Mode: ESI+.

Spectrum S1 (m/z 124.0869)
> 60 %:
64.9274	83.0605 [C4H7N2+ loss of C2H3N]
5–25 %:
54.0314	54.0341 [C3H4N+ loss of C3H6N2]	80.0494 [C5H6N+ loss of CH4N2]	81.0531	104.8987	112.0393	124.0860 [C6H10N3+ precursor]
Annotation: Ion formula C6H10N3+; adduct and structure open. Confidence 1.00. It comes off at 1.0 min. CE 57.

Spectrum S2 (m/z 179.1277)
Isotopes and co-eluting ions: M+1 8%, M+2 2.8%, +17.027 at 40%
> 60 %:
73.0648 [C4H9O+]	89.0597 [C4H9O2+ loss of C4H10O2]
25–60 %:
73.0284 [C3H5O2+]	117.0910 [C6H13O2+ loss of C2H6O2]
5–25 %:
133.0858 [C6H13O3+ loss of C2H6O]
≤ 5 %:
59.0493	91.0752	137.0961	179.1271 [C8H19O4+ precursor]
Annotation: Ion formula C8H19O4+; adduct and structure open. Class: Organooxygen compounds. Confidence 1.00. It comes off at 1.1 min. CE 57.

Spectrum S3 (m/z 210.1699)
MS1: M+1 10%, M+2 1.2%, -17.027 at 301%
> 60 %:
59.0493 [C3H7O+]
5–25 %:
57.0336 [C3H5O+]	87.0439 [C4H7O2+]	95.0492 [C6H7O+]	107.0703 [C4H11O3+]	117.0909 [C6H13O2+ loss of C3H11NO2]	131.0701	141.0004	193.1435 [C9H21O4+ loss of NH3]
≤ 5 %:
53.0388	89.0596	105.0448	175.1329	186.9785
Annotation: Ion C9H24NO4+, likely [M+NH4]+ of C9H20O4; structure open. Class: Organooxygen compounds. Confidence 0.94. It comes off at 1.2 min. CE 57.
Chance of each structure for C9H20O4 [M+NH4]+: 1-[2-(2-hydroxypropoxy)propoxy]propan-2-ol, CC(O)COCC(C)OCC(C)O 14% | 3-[3-(3-hydroxypropoxy)propoxy]propan-1-ol, OCCCOCCCOCCCO 12% | 2-[2-(2-hydroxypropoxy)propoxy]propan-1-ol, CC(O)COC(C)COC(C)CO 7% | other 67%

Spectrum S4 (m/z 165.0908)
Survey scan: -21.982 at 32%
> 60 %:
67.0545 [C5H7+ loss of C5H6O2]	91.0546 [C7H7+ loss of C3H6O2]	95.0492 [C6H7O+ loss of C4H6O]	119.0860 [C9H11+ loss of CH2O2]	123.0807 [C8H11O+ loss of C2H2O]	137.0969 [C9H13O+ loss of CO]	147.0812 [C10H11O+ loss of H2O]	165.0902 [C10H13O2+ precursor]
25–60 %:
55.0552	72.0445	79.0546 [C6H7+ loss of C4H6O2]	95.0859 [C7H11+ loss of C3H2O2]	98.9850	108.1030	112.9685
Annotation: Ion formula C10H13O2+; adduct and structure open. Confidence 1.00. It comes off at 1.1 min. CE 57.

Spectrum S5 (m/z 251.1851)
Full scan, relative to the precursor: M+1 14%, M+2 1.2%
> 60 %:
59.0493 [C3H7O+]
5–25 %:
117.0910 [C6H13O2+]
≤ 5 %:
57.0337 [C3H5O+]	175.1331	251.1855 [C12H27O5+ precursor]
Annotation: Ion formula C12H27O5+; adduct and structure open. Class: Organooxygen compounds. Confidence 1.00. It comes off at 1.2 min. CE 57.

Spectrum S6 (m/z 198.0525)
> 60 %:
181.0259 [C5H10O5P+ loss of NH3]
5–25 %:
55.0545 [C4H7+]	57.0701 [C4H9+]	69.0700 [C5H9+]	83.0491 [C5H7O+]	83.0855	98.9840 [H4O4P+ loss of C5H9NO]
≤ 5 %:
67.0543	71.0491	81.0700	93.0701	97.1013	100.0754	198.0533 [C5H13NO5P+ precursor]
Annotation: Ion formula C5H13NO5P+; adduct and structure open. This ion alone may not settle the call. Confidence 0.94. It comes off at 1.2 min. CE 57.

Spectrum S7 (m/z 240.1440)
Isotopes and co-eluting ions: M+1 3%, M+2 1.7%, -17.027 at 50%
> 60 %:
73.0285 [C3H5O2+]	195.1227 [C8H19O5+ loss of CH3NO]
25–60 %:
89.0598 [C4H9O2+]
5–25 %:
55.9347	56.9425	59.0495 [C3H7O+]	72.9374	73.0650 [C4H9O+]	87.0442 [C4H7O2+]	90.9478	117.0912 [C6H13O2+]	133.0858 [C6H13O3+]	175.0972 [C8H15O4+ loss of CH7NO2]	196.0428	205.1078 [C9H17O5+ loss of H2O + NH3]	223.1179 [C9H19O6+ loss of NH3]	223.1545
≤ 5 %:
70.9581	72.0034	88.9681	103.0761	113.9644	117.0548	151.0973	163.0970 [C7H15O4+ loss of C2H7NO2]	177.1124
Annotation: Ion formula C9H22NO6+; adduct and structure open. Class: Carboxylic acids and derivatives. Confidence 1.00. It comes off at 1.2 min. CE 57.

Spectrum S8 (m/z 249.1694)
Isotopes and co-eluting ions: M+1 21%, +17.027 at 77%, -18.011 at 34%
> 60 %:
59.0493 [C3H7O+]	115.0753 [C6H11O2+]
5–25 %:
55.9346	57.0337 [C3H5O+]	57.9350	72.9372	75.0442 [C3H7O2+]	97.0647 [C6H9O+]	117.0910 [C6H13O2+]	161.0955 [C11H13O+ loss of CH12O4]	197.8754	199.8909	217.9020	226.8781	244.8886
≤ 5 %:
56.9423	69.0698	133.0858 [C6H13O3+]	173.1174 [C9H17O3+ loss of C3H8O2]	182.8887	221.0490
Annotation: Ion C12H25O5+, likely [M+H]+ of C12H24O5; structure open. Class: Organooxygen compounds. Confidence 0.94. It comes off at 1.1 min. CE 57.

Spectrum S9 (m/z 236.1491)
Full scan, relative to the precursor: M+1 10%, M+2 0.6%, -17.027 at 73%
> 60 %:
113.0596 [C6H9O2+]
5–25 %:
69.0335 [C4H5O+]
≤ 5 %:
219.1231
Annotation: Ion C10H22NO5+, likely [M+NH4]+ of C10H18O5; structure open. Confidence 0.99. It comes off at 1.1 min. CE 57.
Chance of each structure for C10H18O5 [M+NH4]+: 2-[2-(2-hydroxyethoxy)ethoxy]ethyl 2-methylprop-2-enoate, C=C(C)C(=O)OCCOCCOCCO 13% | O=C(OCCOCCOCCO)C1CC1 (in silico) 4% | other 83%

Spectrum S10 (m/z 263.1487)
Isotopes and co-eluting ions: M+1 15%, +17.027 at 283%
> 60 %:
113.0597 [C6H9O2+]
5–25 %:
69.0336 [C4H5O+]
Annotation: Ion formula C12H23O6+; adduct and structure open. Confidence 0.99. It comes off at 1.1 min. CE 57.

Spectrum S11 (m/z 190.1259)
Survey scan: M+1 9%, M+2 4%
> 60 %:
190.1259 [C9H20NOS+ precursor]
25–60 %:
78.0008 [CH4NOS+]	134.0634 [C5H12NOS+ loss of C4H8]
5–25 %:
57.0701 [C4H9+]	59.9904 [CH2NS+]	86.0965 [C5H12N+]
≤ 5 %:
50.9901	53.0024	62.9900	116.0527	148.0789 [C6H14NOS+ loss of C3H6]
Annotation: Ion C9H20NOS+, likely [M+H]+ of C9H19NOS; structure open. Confidence 0.86. It comes off at 1.1 min. CE 57.

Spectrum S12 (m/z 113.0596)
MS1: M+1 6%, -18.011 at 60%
> 60 %:
69.0336 [C4H5O+ loss of C2H4O]	113.0597 [C6H9O2+ precursor]
5–25 %:
58.0652	68.0576	71.9292	71.9402	72.9370	96.0887
≤ 5 %:
89.8741
Annotation: Ion formula C6H9O2+; adduct and structure open. Confidence 0.99. It comes off at 1.0 min. CE 57.
Chance of each structure for C6H10O3 [M+H-H2O]+: (Hydroxyethyl)methacrylate, C=C(C)C(=O)OCCO 18% | 2-hydroxyethyl but-2-enoate, CC=CC(=O)OCCO 16% | 2-hydroxyethyl cyclopropanecarboxylate, O=C(OCCO)C1CC1 (in silico) 3% | other 63%

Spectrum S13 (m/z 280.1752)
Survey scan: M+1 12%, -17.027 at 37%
> 60 %:
113.0596 [C6H9O2+]
5–25 %:
69.0335 [C4H5O+]	263.1489 [C12H23O6+ loss of NH3]
Annotation: Ion C12H26NO6+, likely [M+NH4]+ of C12H22O6; structure open. Confidence 1.00. It comes off at 1.1 min. CE 57.
Chance of each structure for C12H22O6 [M+NH4]+: C=C(C)C(=O)OCCOCCOCCOCCO 11% | O=C(OCCOCCOCCOCCO)C1CC1 (in silico) 4% | other 85%

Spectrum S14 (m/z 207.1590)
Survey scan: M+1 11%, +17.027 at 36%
> 60 %:
73.0648 [C4H9O+]
25–60 %:
59.0494 [C3H7O+]
5–25 %:
89.0597 [C4H9O2+]	131.1068 [C7H15O2+ loss of C3H8O2]
≤ 5 %:
55.0545	57.0338 [C3H5O+]	57.0702 [C4H9+]	72.0443	101.0963	117.0912
Annotation: Ion C10H23O4+, likely [M+H]+ of C10H22O4; structure open. Class: Organooxygen compounds. Confidence 0.98. It comes off at 1.1 min. CE 57.
Chance of each structure for C10H22O4 [M+H]+: COCC(C)OCC(C)OCC(C)O 23% | 3-[3-(3-methoxypropoxy)propoxy]propan-1-ol, COCCCOCCCOCCCO 5% | 1-[1-(2-methoxypropoxy)propan-2-yloxy]propan-2-ol, COC(C)COCC(C)OCC(C)O 3% | other 69%

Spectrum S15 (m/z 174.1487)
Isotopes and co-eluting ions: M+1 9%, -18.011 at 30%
> 60 %:
72.0444 [C3H6NO+]	156.1382 [C9H18NO+ loss of H2O]
25–60 %:
114.0914 [C6H12NO+ loss of C3H8O]
5–25 %:
55.0544 [C4H7+]	57.0700 [C4H9+]	102.0912 [C5H12NO+ loss of C4H8O]	174.1485 [C9H20NO2+ precursor]
≤ 5 %:
86.0961 [C5H12N+ loss of C4H8O2]	90.9032	128.1431 [C8H18N+ loss of CH2O2]	146.1533
Annotation: Ion C9H20NO2+, likely [M+H]+ of C9H19NO2; structure open. Confidence 0.98. It comes off at 1.1 min. CE 57.

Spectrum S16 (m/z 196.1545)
> 60 %:
55.0545 [C4H7+]	67.0543 [C5H7+]	81.0700 [C6H9+]	84.0444	95.0855 [C7H11+]
25–60 %:
69.0699 [C5H9+]	79.0541 [C6H7+]
5–25 %:
53.0388 [C4H5+]	56.0497	70.0652	73.0648 [C4H9O+]	83.0855 [C6H11+]	84.0807	89.0597 [C4H9O2+]	91.0541 [C7H7+]	93.0698 [C7H9+]	117.0906 [C6H13O2+ loss of C2H9NO2]	119.0851	178.1589	179.1279 [C8H19O4+ loss of NH3]
Annotation: Ion formula C8H22NO4+; adduct and structure open. Class: Organooxygen compounds. This ion alone may not settle the call. Confidence 0.93. It comes off at 1.2 min. CE 57.

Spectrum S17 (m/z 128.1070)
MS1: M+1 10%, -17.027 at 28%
> 60 %:
128.1069 [C7H14NO+ precursor]
25–60 %:
84.0809 [C5H10N+ loss of C2H4O]
5–25 %:
55.0545 [C4H7+ loss of C3H7NO]	59.9305	60.9186	67.9434	70.0653 [C4H8N+ loss of C3H6O]	82.0649 [C5H8N+ loss of C2H6O]	104.9518	110.0965 [C7H12N+ loss of H2O]	110.8433
Annotation: Ion formula C7H14NO+; adduct and structure open. Confidence 0.96. It comes off at 1.2 min. CE 57.

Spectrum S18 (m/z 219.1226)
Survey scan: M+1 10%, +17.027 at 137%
> 60 %:
113.0596 [C6H9O2+]
5–25 %:
69.0335 [C4H5O+]
Annotation: Ion C10H19O5+, likely [M+H]+ of C10H18O5; structure open. Confidence 1.00. It comes off at 1.1 min. CE 57.

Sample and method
Species: Homo sapiens
Instrument: Thermo Q Exactive HF hybrid Orbitrap
Study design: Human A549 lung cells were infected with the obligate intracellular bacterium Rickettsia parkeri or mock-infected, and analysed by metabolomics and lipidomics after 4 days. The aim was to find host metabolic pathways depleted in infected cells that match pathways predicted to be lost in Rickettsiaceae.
Sample: treatment: mock infection (DMEM only); material: A549 cells; time: 4 days; strain: A549; genotype: Human
Dataset: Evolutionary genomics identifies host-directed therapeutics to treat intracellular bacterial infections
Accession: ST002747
